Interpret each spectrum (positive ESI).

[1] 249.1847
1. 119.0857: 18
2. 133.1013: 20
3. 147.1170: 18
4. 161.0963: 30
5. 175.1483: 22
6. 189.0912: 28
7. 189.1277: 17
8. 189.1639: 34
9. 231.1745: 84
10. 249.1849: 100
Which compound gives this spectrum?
C16H25O2+; most likely C16H24O2 as [M+H]+. No structure assigned. (p = 0.77). It comes off at 18.0 min.
Peak assignments: 119.0857 C9H11+; 133.1013 C10H13+; 147.1170 C11H15+; 161.0963 C11H13O+ (loss of C5H12O); 175.1483 C13H19+ (loss of C3H6O2); 189.1277 C13H17O+ (loss of C3H8O); 189.1639 C14H21+ (loss of C2H4O2); 231.1745 C16H23O+ (loss of H2O); 249.1849 C16H25O2+ precursor

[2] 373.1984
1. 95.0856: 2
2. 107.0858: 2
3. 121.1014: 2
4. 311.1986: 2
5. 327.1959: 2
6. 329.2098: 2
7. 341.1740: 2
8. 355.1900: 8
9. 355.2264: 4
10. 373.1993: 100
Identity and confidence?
C20H30NaO5+; most likely C20H30O5 as [M+Na]+. No structure assigned. (p = 0.98). It comes off at 18.1 min.
Peak assignments: 95.0856 C7H11+; 107.0858 C8H11+; 121.1014 C9H13+; 311.1986 C19H28NaO2+ (loss of CH2O3); 329.2098 C19H30NaO3+ (loss of CO2); 341.1740 C19H26NaO4+ (loss of CH4O); 355.1900 C20H28NaO4+ (loss of H2O); 373.1993 C20H30NaO5+ precursor

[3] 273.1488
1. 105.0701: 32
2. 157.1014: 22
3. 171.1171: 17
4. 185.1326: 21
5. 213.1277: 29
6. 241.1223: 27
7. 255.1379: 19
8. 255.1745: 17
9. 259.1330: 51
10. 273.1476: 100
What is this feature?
Composition C17H21O3+; not identified further. (p = 0.98). It comes off at 18.1 min.
Peak assignments: 105.0701 C8H9+; 157.1014 C12H13+; 171.1171 C13H15+; 185.1326 C14H17+ (loss of C3H4O3); 213.1277 C15H17O+ (loss of C2H4O2); 241.1223 C16H17O2+ (loss of CH4O); 255.1379 C17H19O2+ (loss of H2O); 259.1330 C16H19O3+ (loss of CH2); 273.1476 C17H21O3+ precursor

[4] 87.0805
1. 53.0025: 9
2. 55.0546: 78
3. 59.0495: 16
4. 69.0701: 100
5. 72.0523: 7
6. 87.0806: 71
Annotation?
C5H11O+; most likely C5H10O as [M+H]+. No structure assigned. (p = 0.96). It comes off at 18.1 min.
Peak assignments: 55.0546 C4H7+ (loss of CH4O); 59.0495 C3H7O+ (loss of C2H4); 69.0701 C5H9+ (loss of H2O); 87.0806 C5H11O+ precursor
Structure candidates for C5H10O [M+H]+, most likely first: Pentanal, CCCCC=O 0.06; 2-Pentanone, CCCC(C)=O 0.05; Isovaleraldehyde, CC(C)CC=O 0.05; something else 0.84

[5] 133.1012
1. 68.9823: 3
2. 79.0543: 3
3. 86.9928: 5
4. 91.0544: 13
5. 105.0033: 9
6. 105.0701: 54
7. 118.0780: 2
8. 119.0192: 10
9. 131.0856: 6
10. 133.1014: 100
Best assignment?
Composition C10H13+; not identified further. (p = 1.00). It comes off at 18.2 min.
Peak assignments: 79.0543 C6H7+ (loss of C4H6); 91.0544 C7H7+ (loss of C3H6); 105.0701 C8H9+ (loss of C2H4); 133.1014 C10H13+ precursor

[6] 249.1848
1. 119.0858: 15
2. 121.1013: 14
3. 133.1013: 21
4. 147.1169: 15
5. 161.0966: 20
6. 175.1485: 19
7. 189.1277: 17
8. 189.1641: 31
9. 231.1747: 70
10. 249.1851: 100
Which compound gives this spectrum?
Composition C16H25O2+; not identified further. (p = 1.00). It comes off at 18.2 min.
Peak assignments: 119.0858 C9H11+; 121.1013 C9H13+; 133.1013 C10H13+; 147.1169 C11H15+; 161.0966 C11H13O+ (loss of C5H12O); 175.1485 C13H19+ (loss of C3H6O2); 189.1277 C13H17O+ (loss of C3H8O); 189.1641 C14H21+ (loss of C2H4O2); 231.1747 C16H23O+ (loss of H2O); 249.1851 C16H25O2+ precursor

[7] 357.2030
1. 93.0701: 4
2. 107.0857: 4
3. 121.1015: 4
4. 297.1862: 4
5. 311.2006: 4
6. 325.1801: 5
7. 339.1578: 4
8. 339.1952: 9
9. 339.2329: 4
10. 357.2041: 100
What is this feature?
C20H30NaO4+; most likely C20H30O4 as [M+Na]+. No structure assigned. (p = 0.94). It comes off at 18.2 min.
Peak assignments: 93.0701 C7H9+; 107.0857 C8H11+; 121.1015 C9H13+; 297.1862 C20H25O2+ (loss of H5NaO2); 339.1952 C20H28NaO3+ (loss of H2O); 357.2041 C20H30NaO4+ precursor

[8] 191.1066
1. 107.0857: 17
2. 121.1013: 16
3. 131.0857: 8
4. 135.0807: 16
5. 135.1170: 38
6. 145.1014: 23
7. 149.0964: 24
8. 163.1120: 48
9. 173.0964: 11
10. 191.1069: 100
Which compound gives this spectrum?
Composition C12H15O2+; not identified further. (p = 1.00). It comes off at 18.2 min.
Peak assignments: 107.0857 C8H11+ (loss of C4H4O2); 121.1013 C9H13+ (loss of C3H2O2); 131.0857 C10H11+ (loss of C2H4O2); 135.0807 C9H11O+ (loss of C3H4O); 135.1170 C10H15+ (loss of C2O2); 145.1014 C11H13+ (loss of CH2O2); 149.0964 C10H13O+ (loss of C2H2O); 163.1120 C11H15O+ (loss of CO); 173.0964 C12H13O+ (loss of H2O); 191.1069 C12H15O2+ precursor

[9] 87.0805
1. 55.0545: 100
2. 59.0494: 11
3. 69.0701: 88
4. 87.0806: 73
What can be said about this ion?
C5H11O+; most likely C5H10O as [M+H]+. No structure assigned. (p = 0.98). It comes off at 18.4 min.
Peak assignments: 55.0545 C4H7+ (loss of CH4O); 59.0494 C3H7O+ (loss of C2H4); 69.0701 C5H9+ (loss of H2O); 87.0806 C5H11O+ precursor
Structure candidates for C5H10O [M+H]+, most likely first: Pentanal, CCCCC=O 0.37; Isovaleraldehyde, CC(C)CC=O 0.07; 2-methylbutanal, CCC(C)C=O 0.06; 2-methyl-3-buten-2-ol, C=CC(C)(C)O 0.05; something else 0.45

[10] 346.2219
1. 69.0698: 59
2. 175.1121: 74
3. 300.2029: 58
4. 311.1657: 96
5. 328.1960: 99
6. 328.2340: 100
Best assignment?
Unknown. It comes off at 18.4 min.

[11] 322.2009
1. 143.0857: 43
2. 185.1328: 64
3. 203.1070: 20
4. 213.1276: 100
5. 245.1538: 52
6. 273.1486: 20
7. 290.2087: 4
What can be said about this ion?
C18H28NO4+; most likely C18H24O4 as [M+NH4]+. No structure assigned. (p = 0.99). It comes off at 18.5 min.
Peak assignments: 143.0857 C11H11+; 185.1328 C14H17+; 203.1070 C13H15O2+; 213.1276 C15H17O+; 245.1538 C16H21O2+ (loss of C2H7NO2); 273.1486 C17H21O3+ (loss of CH7NO)

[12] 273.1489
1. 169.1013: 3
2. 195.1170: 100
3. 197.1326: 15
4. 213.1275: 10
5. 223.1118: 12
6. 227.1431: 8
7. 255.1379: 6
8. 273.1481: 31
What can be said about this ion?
Composition C17H21O3+; not identified further. (p = 1.00). It comes off at 18.5 min.
Peak assignments: 195.1170 C15H15+ (loss of C2H6O3); 197.1326 C15H17+ (loss of C2H4O3); 213.1275 C15H17O+ (loss of C2H4O2); 223.1118 C16H15O+ (loss of CH6O2); 227.1431 C16H19O+ (loss of CH2O2); 255.1379 C17H19O2+ (loss of H2O); 273.1481 C17H21O3+ precursor

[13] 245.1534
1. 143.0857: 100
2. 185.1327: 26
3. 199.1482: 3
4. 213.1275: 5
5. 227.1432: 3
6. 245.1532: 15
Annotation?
Composition C16H21O2+; not identified further. (p = 0.99). It comes off at 18.5 min.
Peak assignments: 143.0857 C11H11+; 185.1327 C14H17+ (loss of C2H4O2); 213.1275 C15H17O+ (loss of CH4O); 245.1532 C16H21O2+ precursor

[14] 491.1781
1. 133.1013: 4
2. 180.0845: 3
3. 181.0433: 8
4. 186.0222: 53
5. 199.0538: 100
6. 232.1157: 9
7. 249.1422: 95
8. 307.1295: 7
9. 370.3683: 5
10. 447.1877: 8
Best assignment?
Unassigned. It comes off at 18.5 min.

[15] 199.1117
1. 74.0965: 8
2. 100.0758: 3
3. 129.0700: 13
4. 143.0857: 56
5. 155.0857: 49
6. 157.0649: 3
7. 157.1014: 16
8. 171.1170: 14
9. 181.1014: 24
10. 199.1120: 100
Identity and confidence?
Composition C14H15O+; not identified further. (p = 1.00). It comes off at 18.6 min.
Peak assignments: 129.0700 C10H9+ (loss of C4H6O); 143.0857 C11H11+ (loss of C3H4O); 155.0857 C12H11+ (loss of C2H4O); 157.0649 C11H9O+ (loss of C3H6); 157.1014 C12H13+ (loss of C2H2O); 171.1170 C13H15+ (loss of CO); 181.1014 C14H13+ (loss of H2O); 199.1120 C14H15O+ precursor

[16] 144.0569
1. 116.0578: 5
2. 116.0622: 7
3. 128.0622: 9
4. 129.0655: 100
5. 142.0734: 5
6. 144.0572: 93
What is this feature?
Not annotated. It comes off at 18.6 min.

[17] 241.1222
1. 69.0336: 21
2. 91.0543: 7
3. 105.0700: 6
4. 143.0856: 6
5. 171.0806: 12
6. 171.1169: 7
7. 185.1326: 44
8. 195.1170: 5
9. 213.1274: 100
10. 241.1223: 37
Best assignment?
Composition C16H17O2+; not identified further. (p = 1.00). It comes off at 18.7 min.
Peak assignments: 69.0336 C4H5O+; 91.0543 C7H7+; 105.0700 C8H9+; 143.0856 C11H11+ (loss of C5H6O2); 171.0806 C12H11O+ (loss of C4H6O); 171.1169 C13H15+ (loss of C3H2O2); 185.1326 C14H17+ (loss of C2O2); 195.1170 C15H15+ (loss of CH2O2); 213.1274 C15H17O+ (loss of CO); 241.1223 C16H17O2+ precursor

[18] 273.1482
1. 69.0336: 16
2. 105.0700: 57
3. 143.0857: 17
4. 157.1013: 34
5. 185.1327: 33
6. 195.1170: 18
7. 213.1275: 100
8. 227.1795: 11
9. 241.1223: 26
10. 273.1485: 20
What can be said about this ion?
Composition C17H21O3+; not identified further. (p = 0.99). It comes off at 18.7 min.
Peak assignments: 69.0336 C4H5O+; 105.0700 C8H9+; 143.0857 C11H11+; 157.1013 C12H13+; 185.1327 C14H17+ (loss of C3H4O3); 195.1170 C15H15+ (loss of C2H6O3); 213.1275 C15H17O+ (loss of C2H4O2); 241.1223 C16H17O2+ (loss of CH4O); 273.1485 C17H21O3+ precursor

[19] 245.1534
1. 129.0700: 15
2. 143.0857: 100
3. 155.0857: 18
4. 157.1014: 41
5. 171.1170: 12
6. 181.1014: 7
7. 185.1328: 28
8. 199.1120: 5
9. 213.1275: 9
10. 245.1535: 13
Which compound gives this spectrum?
Composition C16H21O2+; not identified further. (p = 0.99). It comes off at 18.7 min.
Peak assignments: 129.0700 C10H9+; 143.0857 C11H11+; 155.0857 C12H11+ (loss of C4H10O2); 157.1014 C12H13+ (loss of C4H8O2); 171.1170 C13H15+ (loss of C3H6O2); 181.1014 C14H13+ (loss of C2H8O2); 185.1328 C14H17+ (loss of C2H4O2); 199.1120 C14H15O+ (loss of C2H6O); 213.1275 C15H17O+ (loss of CH4O); 245.1535 C16H21O2+ precursor

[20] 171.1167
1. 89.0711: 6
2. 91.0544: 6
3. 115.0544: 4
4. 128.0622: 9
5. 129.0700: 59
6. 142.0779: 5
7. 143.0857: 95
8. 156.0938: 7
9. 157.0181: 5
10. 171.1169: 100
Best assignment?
Composition C13H15+; not identified further. (p = 0.99). It comes off at 18.7 min.
Peak assignments: 91.0544 C7H7+ (loss of C6H8); 129.0700 C10H9+ (loss of C3H6); 143.0857 C11H11+ (loss of C2H4); 171.1169 C13H15+ precursor

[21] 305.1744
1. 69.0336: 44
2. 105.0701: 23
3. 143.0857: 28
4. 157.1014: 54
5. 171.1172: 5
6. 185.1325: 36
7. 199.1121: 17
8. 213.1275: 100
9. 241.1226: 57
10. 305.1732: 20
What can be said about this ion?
Composition C18H25O4+; not identified further. (p = 0.99). It comes off at 18.7 min.
Peak assignments: 69.0336 C4H5O+; 105.0701 C8H9+; 143.0857 C11H11+; 157.1014 C12H13+; 171.1172 C13H15+; 185.1325 C14H17+; 199.1121 C14H15O+; 213.1275 C15H17O+ (loss of C3H8O3); 241.1226 C16H17O2+ (loss of C2H8O2); 305.1732 C18H25O4+ precursor

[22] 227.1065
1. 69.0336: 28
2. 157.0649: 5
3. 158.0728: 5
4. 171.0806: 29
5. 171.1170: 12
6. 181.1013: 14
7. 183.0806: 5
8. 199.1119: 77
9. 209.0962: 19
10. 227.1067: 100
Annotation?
Composition C15H15O2+; not identified further. (p = 1.00). It comes off at 18.7 min.
Peak assignments: 69.0336 C4H5O+; 157.0649 C11H9O+ (loss of C4H6O); 171.0806 C12H11O+ (loss of C3H4O); 171.1170 C13H15+ (loss of C2O2); 181.1013 C14H13+ (loss of CH2O2); 183.0806 C13H11O+ (loss of C2H4O); 199.1119 C14H15O+ (loss of CO); 209.0962 C15H13O+ (loss of H2O); 227.1067 C15H15O2+ precursor

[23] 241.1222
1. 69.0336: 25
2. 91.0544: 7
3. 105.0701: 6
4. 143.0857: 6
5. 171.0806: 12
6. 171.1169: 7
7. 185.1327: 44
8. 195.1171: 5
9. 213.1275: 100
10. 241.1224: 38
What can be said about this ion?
Composition C16H17O2+; not identified further. (p = 1.00). It comes off at 18.8 min.
Peak assignments: 69.0336 C4H5O+; 91.0544 C7H7+; 105.0701 C8H9+; 143.0857 C11H11+ (loss of C5H6O2); 171.0806 C12H11O+ (loss of C4H6O); 171.1169 C13H15+ (loss of C3H2O2); 185.1327 C14H17+ (loss of C2O2); 195.1171 C15H15+ (loss of CH2O2); 213.1275 C15H17O+ (loss of CO); 241.1224 C16H17O2+ precursor

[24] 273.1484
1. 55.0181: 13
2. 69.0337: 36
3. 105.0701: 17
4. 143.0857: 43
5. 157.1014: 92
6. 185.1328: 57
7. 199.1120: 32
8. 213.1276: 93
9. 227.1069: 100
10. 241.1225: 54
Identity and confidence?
Composition C17H21O3+; not identified further. (p = 0.99). It comes off at 18.8 min.
Peak assignments: 55.0181 C3H3O+; 69.0337 C4H5O+; 105.0701 C8H9+; 143.0857 C11H11+; 157.1014 C12H13+; 185.1328 C14H17+ (loss of C3H4O3); 199.1120 C14H15O+ (loss of C3H6O2); 213.1276 C15H17O+ (loss of C2H4O2); 227.1069 C15H15O2+ (loss of C2H6O); 241.1225 C16H17O2+ (loss of CH4O)

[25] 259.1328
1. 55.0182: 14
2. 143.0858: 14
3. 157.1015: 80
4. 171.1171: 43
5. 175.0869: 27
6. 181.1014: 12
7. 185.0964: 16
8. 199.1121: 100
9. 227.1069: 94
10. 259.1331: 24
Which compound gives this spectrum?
Composition C16H19O3+; not identified further. (p = 1.00). It comes off at 18.8 min.
Peak assignments: 55.0182 C3H3O+; 143.0858 C11H11+; 157.1015 C12H13+; 171.1171 C13H15+ (loss of C3H4O3); 181.1014 C14H13+ (loss of C2H6O3); 185.0964 C13H13O+ (loss of C3H6O2); 199.1121 C14H15O+ (loss of C2H4O2); 227.1069 C15H15O2+ (loss of CH4O); 259.1331 C16H19O3+ precursor

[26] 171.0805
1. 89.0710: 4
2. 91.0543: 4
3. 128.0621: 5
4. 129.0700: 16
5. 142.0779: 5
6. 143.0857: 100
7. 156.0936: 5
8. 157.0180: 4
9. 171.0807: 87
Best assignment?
Composition C12H11O+; not identified further. (p = 1.00). It comes off at 18.9 min.
Peak assignments: 91.0543 C7H7+ (loss of C5H4O); 129.0700 C10H9+ (loss of C2H2O); 143.0857 C11H11+ (loss of CO); 171.0807 C12H11O+ precursor

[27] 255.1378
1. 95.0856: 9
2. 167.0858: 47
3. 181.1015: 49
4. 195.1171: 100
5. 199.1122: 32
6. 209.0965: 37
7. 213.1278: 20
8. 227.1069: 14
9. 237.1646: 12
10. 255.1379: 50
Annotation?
Composition C17H19O2+; not identified further. May be an in-source fragment. (p = 0.99). It comes off at 18.9 min.
Peak assignments: 95.0856 C7H11+; 167.0858 C13H11+ (loss of C4H8O2); 181.1015 C14H13+ (loss of C3H6O2); 195.1171 C15H15+ (loss of C2H4O2); 199.1122 C14H15O+ (loss of C3H4O); 209.0965 C15H13O+ (loss of C2H6O); 213.1278 C15H17O+ (loss of C2H2O); 227.1069 C15H15O2+ (loss of C2H4); 255.1379 C17H19O2+ precursor

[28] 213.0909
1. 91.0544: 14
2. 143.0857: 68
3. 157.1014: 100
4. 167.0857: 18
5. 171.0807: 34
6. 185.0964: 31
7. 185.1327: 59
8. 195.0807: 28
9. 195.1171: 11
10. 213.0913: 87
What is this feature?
Composition C14H13O2+; not identified further. (p = 1.00). It comes off at 18.9 min.
Peak assignments: 91.0544 C7H7+; 143.0857 C11H11+ (loss of C3H2O2); 157.1014 C12H13+ (loss of C2O2); 167.0857 C13H11+ (loss of CH2O2); 171.0807 C12H11O+ (loss of C2H2O); 185.0964 C13H13O+ (loss of CO); 195.0807 C14H11O+ (loss of H2O); 213.0913 C14H13O2+ precursor

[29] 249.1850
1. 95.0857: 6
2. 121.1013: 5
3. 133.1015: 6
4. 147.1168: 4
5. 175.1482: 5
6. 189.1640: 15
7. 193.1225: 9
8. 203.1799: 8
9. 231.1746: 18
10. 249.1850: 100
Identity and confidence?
Composition C16H25O2+; not identified further. (p = 1.00). It comes off at 18.9 min.
Peak assignments: 95.0857 C7H11+; 121.1013 C9H13+; 133.1015 C10H13+; 147.1168 C11H15+; 175.1482 C13H19+ (loss of C3H6O2); 189.1640 C14H21+ (loss of C2H4O2); 193.1225 C12H17O2+ (loss of C4H8); 203.1799 C15H23+ (loss of CH2O2); 231.1746 C16H23O+ (loss of H2O); 249.1850 C16H25O2+ precursor

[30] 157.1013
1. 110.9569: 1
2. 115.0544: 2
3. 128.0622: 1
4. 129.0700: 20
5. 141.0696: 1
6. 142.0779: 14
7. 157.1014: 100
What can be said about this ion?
Composition C12H13+; not identified further. (p = 1.00). It comes off at 18.9 min.
Peak assignments: 115.0544 C9H7+ (loss of C3H6); 129.0700 C10H9+ (loss of C2H4); 142.0779 C11H10+•; 157.1014 C12H13+ precursor

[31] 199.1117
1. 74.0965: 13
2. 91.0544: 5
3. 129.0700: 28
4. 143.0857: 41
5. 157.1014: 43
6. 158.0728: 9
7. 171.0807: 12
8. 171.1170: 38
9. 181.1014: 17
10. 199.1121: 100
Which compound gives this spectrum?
Composition C14H15O+; not identified further. (p = 1.00). It comes off at 18.9 min.
Peak assignments: 91.0544 C7H7+; 129.0700 C10H9+ (loss of C4H6O); 143.0857 C11H11+ (loss of C3H4O); 157.1014 C12H13+ (loss of C2H2O); 158.0728 C11H10O+•; 171.0807 C12H11O+ (loss of C2H4); 171.1170 C13H15+ (loss of CO); 181.1014 C14H13+ (loss of H2O); 199.1121 C14H15O+ precursor

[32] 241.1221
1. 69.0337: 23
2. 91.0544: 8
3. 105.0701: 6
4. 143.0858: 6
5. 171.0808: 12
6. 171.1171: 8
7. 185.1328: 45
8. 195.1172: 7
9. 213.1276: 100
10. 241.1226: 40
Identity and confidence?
Composition C16H17O2+; not identified further. (p = 1.00). It comes off at 19.0 min.
Peak assignments: 69.0337 C4H5O+; 91.0544 C7H7+; 105.0701 C8H9+; 143.0858 C11H11+ (loss of C5H6O2); 171.0808 C12H11O+ (loss of C4H6O); 171.1171 C13H15+ (loss of C3H2O2); 185.1328 C14H17+ (loss of C2O2); 195.1172 C15H15+ (loss of CH2O2); 213.1276 C15H17O+ (loss of CO); 241.1226 C16H17O2+ precursor

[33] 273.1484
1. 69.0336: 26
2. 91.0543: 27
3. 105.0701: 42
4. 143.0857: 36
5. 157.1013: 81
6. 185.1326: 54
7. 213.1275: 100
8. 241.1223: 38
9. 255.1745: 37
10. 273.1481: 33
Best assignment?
Composition C17H21O3+; not identified further. (p = 0.99). It comes off at 19.0 min.
Peak assignments: 69.0336 C4H5O+; 91.0543 C7H7+; 105.0701 C8H9+; 143.0857 C11H11+; 157.1013 C12H13+; 185.1326 C14H17+ (loss of C3H4O3); 213.1275 C15H17O+ (loss of C2H4O2); 241.1223 C16H17O2+ (loss of CH4O); 273.1481 C17H21O3+ precursor

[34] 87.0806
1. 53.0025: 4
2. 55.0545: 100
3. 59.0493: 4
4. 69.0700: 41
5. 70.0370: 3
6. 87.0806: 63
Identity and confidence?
C5H11O+; most likely C5H10O as [M+H]+. No structure assigned. (p = 0.99). It comes off at 19.0 min.
Peak assignments: 55.0545 C4H7+ (loss of CH4O); 69.0700 C5H9+ (loss of H2O); 87.0806 C5H11O+ precursor
Structure candidates for C5H10O [M+H]+, most likely first: Pentanal, CCCCC=O 0.06; 2-Pentanone, CCCC(C)=O 0.05; Isovaleraldehyde, CC(C)CC=O 0.05; something else 0.84

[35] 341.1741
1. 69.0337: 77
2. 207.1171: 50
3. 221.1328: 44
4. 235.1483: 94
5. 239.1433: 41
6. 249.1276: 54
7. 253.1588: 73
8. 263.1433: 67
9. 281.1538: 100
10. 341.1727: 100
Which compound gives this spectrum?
No annotation. It comes off at 19.1 min.

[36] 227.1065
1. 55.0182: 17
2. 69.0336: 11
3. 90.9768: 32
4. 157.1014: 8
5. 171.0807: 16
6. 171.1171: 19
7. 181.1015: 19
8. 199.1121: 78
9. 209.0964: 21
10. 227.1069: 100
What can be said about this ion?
Composition C15H15O2+; not identified further. (p = 1.00). It comes off at 19.1 min.
Peak assignments: 55.0182 C3H3O+; 69.0336 C4H5O+; 157.1014 C12H13+ (loss of C3H2O2); 171.0807 C12H11O+ (loss of C3H4O); 171.1171 C13H15+ (loss of C2O2); 181.1015 C14H13+ (loss of CH2O2); 199.1121 C14H15O+ (loss of CO); 209.0964 C15H13O+ (loss of H2O); 227.1069 C15H15O2+ precursor

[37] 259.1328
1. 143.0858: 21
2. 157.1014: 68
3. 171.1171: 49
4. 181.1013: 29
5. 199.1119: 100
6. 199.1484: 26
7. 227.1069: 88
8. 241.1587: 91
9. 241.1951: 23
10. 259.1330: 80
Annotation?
Composition C16H19O3+; not identified further. (p = 0.99). It comes off at 19.1 min.
Peak assignments: 143.0858 C11H11+; 157.1014 C12H13+; 171.1171 C13H15+ (loss of C3H4O3); 181.1013 C14H13+ (loss of C2H6O3); 199.1119 C14H15O+ (loss of C2H4O2); 227.1069 C15H15O2+ (loss of CH4O); 259.1330 C16H19O3+ precursor

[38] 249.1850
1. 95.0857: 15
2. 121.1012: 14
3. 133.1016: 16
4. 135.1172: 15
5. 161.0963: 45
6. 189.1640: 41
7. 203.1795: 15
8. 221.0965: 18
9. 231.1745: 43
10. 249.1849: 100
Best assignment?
Composition C16H25O2+; not identified further. (p = 1.00). It comes off at 19.1 min.
Peak assignments: 95.0857 C7H11+; 121.1012 C9H13+; 133.1016 C10H13+; 135.1172 C10H15+; 161.0963 C11H13O+ (loss of C5H12O); 189.1640 C14H21+ (loss of C2H4O2); 203.1795 C15H23+ (loss of CH2O2); 231.1745 C16H23O+ (loss of H2O); 249.1849 C16H25O2+ precursor

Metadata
Instrument: Q Exactive HF
Sample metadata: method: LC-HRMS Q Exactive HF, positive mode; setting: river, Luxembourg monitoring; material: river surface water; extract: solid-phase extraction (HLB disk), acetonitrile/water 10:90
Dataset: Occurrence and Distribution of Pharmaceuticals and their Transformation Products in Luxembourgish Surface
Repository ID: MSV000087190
